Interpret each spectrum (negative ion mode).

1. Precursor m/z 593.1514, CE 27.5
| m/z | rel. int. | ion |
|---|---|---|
| 107.0123 | 1 |  |
| 132.0209 | 1 |  |
| 135.0077 | 1 |  |
| 151.0030 | 2 |  |
| 163.0026 | 1 |  |
| 185.0596 | 1 |  |
| 187.0391 | 1 |  |
| 211.0406 | 1 | C13H7O3- |
| 213.0549 | 1 | C13H9O3- |
| 227.0345 | 32 | C13H7O4- |
| 228.0374 | 2 |  |
| 229.0499 | 5 | C13H9O4- |
| 239.0336 | 1 |  |
| 255.0296 | 58 |  |
| 256.0348 | 6 |  |
| 257.0452 | 3 | C14H9O5- |
| 284.0325 | 75 | C15H8O6-• |
| 285.0398 | 32 | C15H9O6- |
| 286.0439 | 2 |  |
| 327.0513 | 1 |  |
| 593.1511 | 100 | C27H29O15- precursor |
Result: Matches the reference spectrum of kaempferol-3-O-rutinoside. Formula C27H30O15, ion [M-H]-, structure CC1OC(OCC2OC(Oc3c(-c4ccc(O)cc4)oc4cc(O)cc(O)c4c3=O)C(O)C(O)C2O)C(O)C(O)C1O. Could also be Kaempferol-3-O-glucosyl(1-2)rhamnoside (CC1OC(Oc2c(-c3ccc(O)cc3)oc3cc(O)cc(O)c3c2=O)C(OC2OC(CO)C(O)C(O)C2O)C(O)C1O). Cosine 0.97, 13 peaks.

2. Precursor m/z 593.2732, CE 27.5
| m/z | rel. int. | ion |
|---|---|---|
| 59.0125 | 1 |  |
| 78.9578 | 64 |  |
| 96.9684 | 12 |  |
| 150.9792 | 1 |  |
| 152.9949 | 100 | C3H6O5P- |
| 153.9987 | 1 |  |
| 171.0059 | 2 |  |
| 223.0010 | 12 | C6H8O7P- |
| 241.0116 | 23 | C6H10O8P- |
| 241.0359 | 1 |  |
| 242.0153 | 1 |  |
| 259.0224 | 2 |  |
| 277.2174 | 43 | C18H29O2- |
| 278.2206 | 4 |  |
| 315.0487 | 16 | C9H16O10P- |
| 593.2734 | 80 | C27H46O12P- precursor |
Result: lysophosphatidylinositol; LPI 18:3; C27H47O12P; [M-H]-.

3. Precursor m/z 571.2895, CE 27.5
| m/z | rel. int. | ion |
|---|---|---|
| 78.9579 | 67 |  |
| 96.9685 | 14 |  |
| 152.9951 | 61 | C3H6O5P- |
| 171.0059 | 1 |  |
| 223.0004 | 2 |  |
| 241.0118 | 33 | C6H10O8P- |
| 255.2330 | 72 | C16H31O2- |
| 256.2363 | 9 |  |
| 315.0490 | 9 | C9H16O10P- |
| 391.2256 | 6 | C19H36O6P- |
| 571.2894 | 100 | C25H48O12P- precursor |
Result: Lipid: LPI 16:0 (C25H49O12P, [M-H]-). The spectrum gives chain length, not branching or attachment site.

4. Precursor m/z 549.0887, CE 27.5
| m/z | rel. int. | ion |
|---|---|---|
| 59.0124 | 2 |  |
| 71.0248 | 2 |  |
| 73.0281 | 2 |  |
| 101.0228 | 2 |  |
| 107.0127 | 3 |  |
| 108.0203 | 2 |  |
| 109.0282 | 2 |  |
| 121.0283 | 2 |  |
| 151.0027 | 10 |  |
| 163.0027 | 3 |  |
| 178.9978 | 5 |  |
| 181.1227 | 6 |  |
| 211.0396 | 2 |  |
| 225.1128 | 5 |  |
| 227.0342 | 3 |  |
| 243.0295 | 13 | C13H7O5- |
| 244.0333 | 2 |  |
| 254.0223 | 3 |  |
| 255.0297 | 32 |  |
| 256.0332 | 3 |  |
| 271.0247 | 68 |  |
| 272.0292 | 8 |  |
| 300.0274 | 100 | C15H8O7-• |
| 301.0345 | 34 | C15H9O7- |
| 302.0388 | 3 |  |
| 463.0887 | 3 |  |
| 505.0987 | 53 | C23H21O13- |
| 506.1017 | 9 |  |
Result: C24H21O15-; most likely C24H22O15 as [M-H]-. No structure assigned.
Possible structures for C24H22O15 [M-H]- (probability): Quercetin 3-O-malonylglucoside, O=C(O)CC(=O)OCC1OC(Oc2c(-c3ccc(O)c(O)c3)oc3cc(O)cc(O)c3c2=O)C(O)C(O)C1O (0.30); O=C(O)CC(=O)OC1C(Oc2c(-c3ccc(O)c(O)c3)oc3cc(O)cc(O)c3c2=O)OC(CO)C(O)C1O (0.08); O=C(O)CC(=O)OC1C(O)C(CO)OC(Oc2c(-c3ccc(O)c(O)c3)oc3cc(O)cc(O)c3c2=O)C1O (0.06); not listed (0.56)

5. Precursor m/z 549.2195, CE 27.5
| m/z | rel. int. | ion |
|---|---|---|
| 59.0125 | 39 |  |
| 71.0126 | 34 |  |
| 72.9919 | 6 |  |
| 73.0283 | 18 |  |
| 85.0283 | 13 |  |
| 89.0232 | 28 |  |
| 96.9587 | 7 |  |
| 101.0232 | 25 |  |
| 113.0234 | 17 |  |
| 119.0339 | 9 |  |
| 161.0451 | 10 | C6H9O5- |
| 163.1118 | 16 |  |
| 179.0556 | 10 | C6H11O6- |
| 181.1226 | 72 | C11H17O2- |
| 191.0553 | 28 | C7H11O6- |
| 192.0593 | 8 |  |
| 193.0603 | 6 |  |
| 225.1128 | 100 | C12H17O4- |
| 249.1136 | 7 | C14H17O4- |
| 255.0294 | 7 |  |
| 271.0245 | 18 |  |
| 297.1348 | 6 | C15H21O6- |
| 300.0271 | 28 | C15H8O7-• |
| 301.0342 | 9 |  |
| 327.1458 | 6 | C16H23O7- |
| 387.1647 | 13 | C18H27O9- |
| 505.0995 | 18 |  |
| 549.2146 | 6 | C24H37O14- precursor |
Result: C24H37O14-; most likely C24H38O14 as [M-H]-. No structure assigned.

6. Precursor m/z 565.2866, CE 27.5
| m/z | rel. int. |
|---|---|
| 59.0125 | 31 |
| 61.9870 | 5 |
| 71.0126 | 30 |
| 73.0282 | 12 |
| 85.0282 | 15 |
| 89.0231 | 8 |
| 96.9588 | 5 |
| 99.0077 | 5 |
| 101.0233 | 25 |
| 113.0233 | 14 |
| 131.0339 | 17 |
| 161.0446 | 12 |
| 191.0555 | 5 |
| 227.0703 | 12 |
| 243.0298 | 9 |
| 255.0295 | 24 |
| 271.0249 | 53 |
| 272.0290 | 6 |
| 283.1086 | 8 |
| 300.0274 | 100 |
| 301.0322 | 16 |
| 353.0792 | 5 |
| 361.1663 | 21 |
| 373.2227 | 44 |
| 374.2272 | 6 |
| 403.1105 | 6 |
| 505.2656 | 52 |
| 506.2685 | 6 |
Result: Unknown.

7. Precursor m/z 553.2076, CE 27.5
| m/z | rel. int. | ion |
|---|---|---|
| 59.0125 | 9 |  |
| 61.9871 | 9 |  |
| 71.0127 | 7 |  |
| 109.0286 | 8 | C6H5O2- |
| 121.0288 | 10 | C7H5O2- |
| 122.0362 | 13 |  |
| 137.0235 | 8 | C7H5O3- |
| 162.0312 | 7 |  |
| 176.0471 | 40 | C10H8O3-• |
| 179.0702 | 9 |  |
| 191.0706 | 31 | C11H11O3- |
| 241.0505 | 10 | C14H9O4- |
| 253.0507 | 9 | C15H9O4- |
| 256.0738 | 8 |  |
| 268.0747 | 10 | C16H12O4-• |
| 271.0976 | 17 | C16H15O4- |
| 283.0971 | 17 | C17H15O4- |
| 295.0978 | 16 | C18H15O4- |
| 445.1296 | 8 |  |
| 460.1529 | 12 | C27H24O7-• |
| 463.1762 | 45 | C27H27O7- |
| 464.1781 | 7 |  |
| 475.1763 | 100 | C28H27O7- |
| 476.1797 | 21 |  |
| 493.1870 | 13 | C28H29O8- |
| 505.1871 | 17 | C29H29O8- |
| 523.1978 | 14 | C29H31O9- |
| 535.1959 | 8 | C30H31O9- |
Result: The ion is C30H33O10-.

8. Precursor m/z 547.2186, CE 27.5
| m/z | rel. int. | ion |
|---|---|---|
| 59.0125 | 2 |  |
| 109.0283 | 3 |  |
| 121.0285 | 10 |  |
| 122.0365 | 6 |  |
| 123.0441 | 3 |  |
| 135.0444 | 2 |  |
| 137.0236 | 1 |  |
| 149.0599 | 1 |  |
| 154.0262 | 1 |  |
| 161.0599 | 3 |  |
| 163.0394 | 2 |  |
| 190.0623 | 1 |  |
| 191.0707 | 4 |  |
| 299.1285 | 1 |  |
| 313.1085 | 3 |  |
| 327.1240 | 1 |  |
| 328.1317 | 31 | C19H20O5-• |
| 329.1353 | 4 |  |
| 343.1550 | 100 | C20H23O5- |
| 344.1584 | 12 |  |
Result: C28H35O11-; most likely C28H36O11 as [M-H]-. No structure assigned.

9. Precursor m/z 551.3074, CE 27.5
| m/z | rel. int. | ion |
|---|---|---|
| 57.0333 | 2 |  |
| 59.0125 | 17 |  |
| 61.9872 | 5 |  |
| 71.0126 | 4 |  |
| 73.0282 | 3 |  |
| 83.0492 | 1 |  |
| 85.0285 | 2 |  |
| 89.0234 | 4 |  |
| 96.9590 | 3 |  |
| 101.0234 | 4 |  |
| 113.0234 | 2 |  |
| 125.0234 | 2 |  |
| 137.0234 | 1 |  |
| 157.1225 | 2 |  |
| 169.1229 | 2 |  |
| 185.1170 | 3 |  |
| 215.1287 | 3 |  |
| 311.2242 | 5 |  |
| 327.2185 | 3 |  |
| 327.2542 | 12 | C19H35O4- |
| 328.2569 | 2 |  |
| 329.2332 | 89 | C18H33O5- |
| 330.2364 | 11 |  |
| 371.2438 | 3 |  |
| 389.2543 | 100 | C20H37O7- |
| 390.2580 | 10 |  |
| 431.2651 | 2 |  |
| 551.3085 | 26 | C26H47O12- precursor |
Result: C26H47O12-; most likely C26H48O12 as [M-H]-. No structure assigned.

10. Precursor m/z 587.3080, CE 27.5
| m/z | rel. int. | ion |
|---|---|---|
| 59.0126 | 18 |  |
| 61.9870 | 4 |  |
| 71.0126 | 7 |  |
| 83.0127 | 2 |  |
| 85.0283 | 2 |  |
| 87.0078 | 2 |  |
| 89.0233 | 6 |  |
| 96.9590 | 3 |  |
| 101.0232 | 6 |  |
| 113.0234 | 3 |  |
| 119.0342 | 2 |  |
| 131.0340 | 3 |  |
| 142.1061 | 2 |  |
| 149.0451 | 3 |  |
| 157.0859 | 2 |  |
| 161.0445 | 2 |  |
| 165.1280 | 16 | C11H17O- |
| 171.1021 | 9 | C9H15O3- |
| 191.0557 | 1 |  |
| 197.1183 | 9 | C11H17O3- |
| 211.1333 | 2 |  |
| 233.1546 | 21 | C15H21O2- |
| 234.1564 | 2 |  |
| 247.2072 | 9 | C17H27O- |
| 253.0926 | 17 | C9H17O8- |
| 273.1858 | 5 | C18H25O2- |
| 291.1970 | 100 | C18H27O3- |
| 292.1997 | 10 |  |
Result: The ion is C29H47O12-. Class: Fatty Acyls.
Possible structures for C27H44O10 [M+CH3COO]- (probability): CCC=CCC1C(=O)C=CC1CCCCCCCC(=O)OCC(O)COC1OC(CO)C(O)C(O)C1O (0.14); not listed (0.86)

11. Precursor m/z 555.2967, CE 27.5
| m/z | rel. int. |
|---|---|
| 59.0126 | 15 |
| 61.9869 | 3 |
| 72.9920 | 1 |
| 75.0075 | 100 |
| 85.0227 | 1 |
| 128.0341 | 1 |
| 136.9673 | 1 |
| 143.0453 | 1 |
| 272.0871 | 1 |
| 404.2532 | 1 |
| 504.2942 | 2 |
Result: No annotation.

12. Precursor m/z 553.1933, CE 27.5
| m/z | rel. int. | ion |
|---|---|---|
| 59.0126 | 11 |  |
| 108.0209 | 2 |  |
| 121.0285 | 8 |  |
| 122.0367 | 4 |  |
| 123.0443 | 7 | C7H7O2- |
| 133.0285 | 4 |  |
| 135.0444 | 6 | C8H7O2- |
| 136.0521 | 19 | C8H8O2-• |
| 137.0605 | 3 |  |
| 149.0235 | 18 | C8H5O3- |
| 150.0314 | 62 | C8H6O3-• |
| 151.0394 | 17 | C8H7O3- |
| 151.0752 | 3 |  |
| 164.0470 | 6 |  |
| 165.0550 | 35 | C9H9O3- |
| 180.0418 | 3 |  |
| 181.0501 | 9 | C9H9O4- |
| 195.0657 | 45 | C10H11O4- |
| 196.0692 | 3 |  |
| 283.0979 | 7 | C17H15O4- |
| 284.1040 | 2 |  |
| 311.0924 | 11 | C18H15O5- |
| 343.1187 | 83 | C19H19O6- |
| 344.1223 | 10 |  |
| 367.1195 | 4 |  |
| 391.1400 | 100 | C20H23O8- |
| 392.1435 | 14 |  |
| 553.1951 | 5 | C26H33O13- precursor |
Result: C26H33O13-; most likely C26H34O13 as [M-H]-. No structure assigned. Class: Lignan glycosides.

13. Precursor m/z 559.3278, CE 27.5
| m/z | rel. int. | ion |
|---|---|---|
| 57.0328 | 2 |  |
| 59.0126 | 26 |  |
| 61.9871 | 17 |  |
| 72.9918 | 11 |  |
| 379.2639 | 3 |  |
| 391.3018 | 1 |  |
| 395.2580 | 4 |  |
| 435.2905 | 5 | C29H39O3- |
| 436.2964 | 1 |  |
| 437.3057 | 3 |  |
| 441.2645 | 2 |  |
| 453.2979 | 1 |  |
| 459.2756 | 1 |  |
| 481.2962 | 39 | C30H41O5- |
| 482.3003 | 8 |  |
| 499.3068 | 100 | C30H43O6- |
| 500.3103 | 18 |  |
| 517.3171 | 74 | C30H45O7- |
| 518.3198 | 12 |  |
| 559.3279 | 30 | C32H47O8- precursor |
Result: The ion is C32H47O8-.

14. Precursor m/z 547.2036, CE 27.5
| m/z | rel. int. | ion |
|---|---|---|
| 59.0125 | 41 |  |
| 71.0126 | 35 |  |
| 73.0284 | 7 |  |
| 85.0283 | 18 |  |
| 87.0076 | 11 |  |
| 89.0232 | 27 |  |
| 96.9591 | 8 |  |
| 101.0232 | 33 |  |
| 113.0233 | 40 |  |
| 115.0027 | 7 | C4H3O4- |
| 119.0342 | 13 | C4H7O4- |
| 135.1174 | 20 | C10H15- |
| 161.0450 | 18 | C6H9O5- |
| 161.0966 | 14 | C11H13O- |
| 173.0447 | 12 | C7H9O5- |
| 175.0243 | 13 | C6H7O6- |
| 179.0555 | 13 | C6H11O6- |
| 179.1071 | 100 | C11H15O2- |
| 191.0557 | 31 | C7H11O6- |
| 203.1074 | 8 | C13H15O2- |
| 211.0609 | 7 | C10H11O5- |
| 221.0663 | 7 | C8H13O7- |
| 221.1177 | 8 | C13H17O3- |
| 223.0970 | 84 | C12H15O4- |
| 265.1087 | 12 | C14H17O5- |
| 385.1535 | 16 |  |
| 503.2849 | 7 |  |
| 547.2088 | 6 | C24H35O14- precursor |
Result: C24H35O14-; most likely C24H36O14 as [M-H]-. No structure assigned.

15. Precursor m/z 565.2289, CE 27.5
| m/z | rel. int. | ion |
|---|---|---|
| 59.0126 | 8 |  |
| 61.9870 | 11 |  |
| 71.0124 | 4 |  |
| 96.9589 | 3 |  |
| 101.0234 | 3 |  |
| 113.0231 | 2 |  |
| 119.0333 | 1 |  |
| 137.0234 | 2 |  |
| 151.0027 | 17 |  |
| 152.0108 | 9 |  |
| 164.0475 | 2 |  |
| 166.0264 | 56 | C8H6O4-• |
| 167.0341 | 12 | C8H7O4- |
| 179.0712 | 2 |  |
| 181.0498 | 68 | C9H9O4- |
| 182.0535 | 4 |  |
| 190.0627 | 8 |  |
| 191.0705 | 7 | C11H11O3- |
| 205.0867 | 4 | C12H13O3- |
| 206.0944 | 3 |  |
| 300.0264 | 2 |  |
| 355.1182 | 4 | C20H19O6- |
| 370.1415 | 3 |  |
| 373.1272 | 3 |  |
| 385.1651 | 3 |  |
| 388.1523 | 4 |  |
| 403.1763 | 100 | C22H27O7- |
| 404.1797 | 14 |  |
Result: The ion is C28H37O12-.

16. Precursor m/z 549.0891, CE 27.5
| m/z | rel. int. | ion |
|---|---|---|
| 59.0125 | 12 |  |
| 71.0127 | 9 |  |
| 73.0282 | 7 |  |
| 74.9898 | 5 |  |
| 89.0234 | 8 |  |
| 96.9587 | 4 |  |
| 101.0234 | 8 |  |
| 113.0234 | 7 |  |
| 136.9909 | 5 |  |
| 151.0031 | 8 |  |
| 178.9977 | 6 |  |
| 181.1228 | 12 |  |
| 191.0559 | 6 | C7H11O6- |
| 225.1129 | 15 |  |
| 227.0347 | 19 | C13H7O4- |
| 243.0296 | 12 | C13H7O5- |
| 255.0298 | 60 |  |
| 256.0343 | 7 |  |
| 271.0250 | 60 |  |
| 272.0284 | 7 |  |
| 284.0327 | 45 | C15H8O6-• |
| 285.0398 | 21 | C15H9O6- |
| 300.0278 | 100 | C15H8O7-• |
| 301.0352 | 38 | C15H9O7- |
| 387.1481 | 6 |  |
| 463.0876 | 8 | C21H19O12- |
| 505.0994 | 73 | C23H21O13- |
| 506.0997 | 13 |  |
Result: C24H21O15-; most likely C24H22O15 as [M-H]-. No structure assigned.
Possible structures for C24H22O15 [M-H]- (probability): Quercetin 3-O-malonylglucoside, O=C(O)CC(=O)OCC1OC(Oc2c(-c3ccc(O)c(O)c3)oc3cc(O)cc(O)c3c2=O)C(O)C(O)C1O (0.30); O=C(O)CC(=O)OC1C(Oc2c(-c3ccc(O)c(O)c3)oc3cc(O)cc(O)c3c2=O)OC(CO)C(O)C1O (0.08); O=C(O)CC(=O)OC1C(O)C(CO)OC(Oc2c(-c3ccc(O)c(O)c3)oc3cc(O)cc(O)c3c2=O)C1O (0.06); not listed (0.56)

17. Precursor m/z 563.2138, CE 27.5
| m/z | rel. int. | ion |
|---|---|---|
| 59.0126 | 78 |  |
| 71.0126 | 26 |  |
| 73.0283 | 11 |  |
| 85.0283 | 11 |  |
| 101.0232 | 17 |  |
| 269.0815 | 10 | C16H13O4- |
| 281.0819 | 20 | C17H13O4- |
| 283.0974 | 10 | C17H15O4- |
| 311.0927 | 8 | C18H15O5- |
| 314.1166 | 9 |  |
| 326.1160 | 18 | C19H18O5-• |
| 327.1238 | 15 | C19H19O5- |
| 329.1390 | 18 | C19H21O5- |
| 341.1398 | 17 | C20H21O5- |
| 458.1579 | 9 |  |
| 473.1841 | 56 |  |
| 474.1890 | 9 |  |
| 476.1684 | 12 | C24H28O10-• |
| 485.1822 | 75 | C26H29O9- |
| 486.1845 | 14 |  |
| 488.1696 | 9 |  |
| 491.1930 | 60 | C25H31O10- |
| 492.1959 | 9 |  |
| 503.1928 | 100 | C26H31O10- |
| 504.1968 | 15 |  |
| 533.2036 | 79 | C27H33O11- |
| 534.2071 | 12 |  |
| 545.2035 | 49 | C28H33O11- |
Result: The ion is C28H35O12-.

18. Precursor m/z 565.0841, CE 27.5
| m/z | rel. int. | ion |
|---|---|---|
| 59.0125 | 6 |  |
| 61.9871 | 6 |  |
| 71.0125 | 3 |  |
| 96.9588 | 4 |  |
| 109.0285 | 5 | C6H5O2- |
| 124.0160 | 4 |  |
| 135.0444 | 5 | C8H7O2- |
| 137.0238 | 3 |  |
| 151.0030 | 5 |  |
| 178.9986 | 5 |  |
| 191.0553 | 8 | C7H11O6- |
| 214.0264 | 7 |  |
| 227.1059 | 4 |  |
| 242.0213 | 6 |  |
| 243.0314 | 3 |  |
| 259.0253 | 7 | C13H7O6- |
| 270.0175 | 7 |  |
| 271.0249 | 41 |  |
| 272.0284 | 3 |  |
| 283.1097 | 10 |  |
| 287.0199 | 22 |  |
| 316.0225 | 100 | C15H8O8-• |
| 317.0286 | 18 |  |
| 327.0978 | 5 |  |
| 341.1118 | 4 |  |
| 403.1136 | 27 |  |
| 521.0940 | 71 | C23H21O14- |
| 522.0959 | 8 |  |
Result: C24H21O16-; most likely C24H22O16 as [M-H]-. No structure assigned.
Possible structures for C24H22O16 [M-H]- (probability): O=C(O)CC(=O)OCC1OC(Oc2c(-c3ccc(O)c(O)c3)oc3c(O)c(O)cc(O)c3c2=O)C(O)C(O)C1O (in silico) (0.05); O=C(O)CC(=O)OCC1OC(Oc2c(-c3ccc(O)c(O)c3)oc3cc(O)c(O)c(O)c3c2=O)C(O)C(O)C1O (in silico) (0.05); not listed (0.90)

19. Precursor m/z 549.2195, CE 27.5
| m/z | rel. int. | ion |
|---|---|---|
| 59.0126 | 40 |  |
| 71.0125 | 23 |  |
| 73.0283 | 19 |  |
| 85.0285 | 9 |  |
| 89.0233 | 25 |  |
| 96.9590 | 8 |  |
| 101.0231 | 19 |  |
| 113.0235 | 11 | C5H5O3- |
| 119.0340 | 7 |  |
| 151.0033 | 6 |  |
| 163.1120 | 10 | C11H15O- |
| 179.0561 | 8 | C6H11O6- |
| 181.1227 | 69 | C11H17O2- |
| 191.0558 | 12 | C7H11O6- |
| 207.1025 | 6 | C12H15O3- |
| 225.1129 | 100 | C12H17O4- |
| 226.1160 | 7 |  |
| 227.0351 | 10 | C13H7O4- |
| 243.0295 | 6 | C13H7O5- |
| 249.1152 | 6 |  |
| 255.0302 | 26 |  |
| 271.0248 | 31 |  |
| 284.0326 | 15 | C15H8O6-• |
| 285.0395 | 7 | C15H9O6- |
| 300.0278 | 52 | C15H8O7-• |
| 301.0338 | 20 |  |
| 387.1645 | 10 |  |
| 505.0988 | 36 |  |
Result: C24H37O14-; most likely C24H38O14 as [M-H]-. No structure assigned.

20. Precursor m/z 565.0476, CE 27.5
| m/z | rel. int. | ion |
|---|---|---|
| 78.9577 | 100 |  |
| 96.9684 | 35 |  |
| 111.0189 | 9 |  |
| 120.9685 | 2 |  |
| 138.9793 | 3 | C2H4O5P- |
| 150.9791 | 4 |  |
| 158.9245 | 14 |  |
| 176.9350 | 1 |  |
| 192.9902 | 1 | C5H6O6P- |
| 211.0006 | 5 |  |
| 241.0114 | 9 | C6H10O8P- |
| 272.9575 | 5 |  |
| 280.0239 | 2 |  |
| 305.0183 | 1 | C9H10N2O8P- |
| 320.9778 | 2 | C6H11O11P2- |
| 323.0283 | 45 | C9H12N2O9P- |
| 324.0315 | 3 |  |
| 384.9848 | 3 | C9H11N2O11P2- |
| 402.9961 | 1 | C9H13N2O12P2- |
| 565.0473 | 12 | C15H23N2O17P2- precursor |
Result: Uridine diphosphate glucose, C15H24N2O17P2, [M-H]-, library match (level 2). SMILES O=c1ccn(C2OC(COP(=O)(O)OP(=O)(O)OC3OC(CO)C(O)C(O)C3O)C(O)C2O)c(=O)[nH]1 Isomers are not excluded. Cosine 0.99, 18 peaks.

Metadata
Source given for the study: Kadsura longipedunculata
MS platform: Q Exactive
Project: Reference metabolome of Kadsura longipedunculata, several tissues, redundant spectra removed
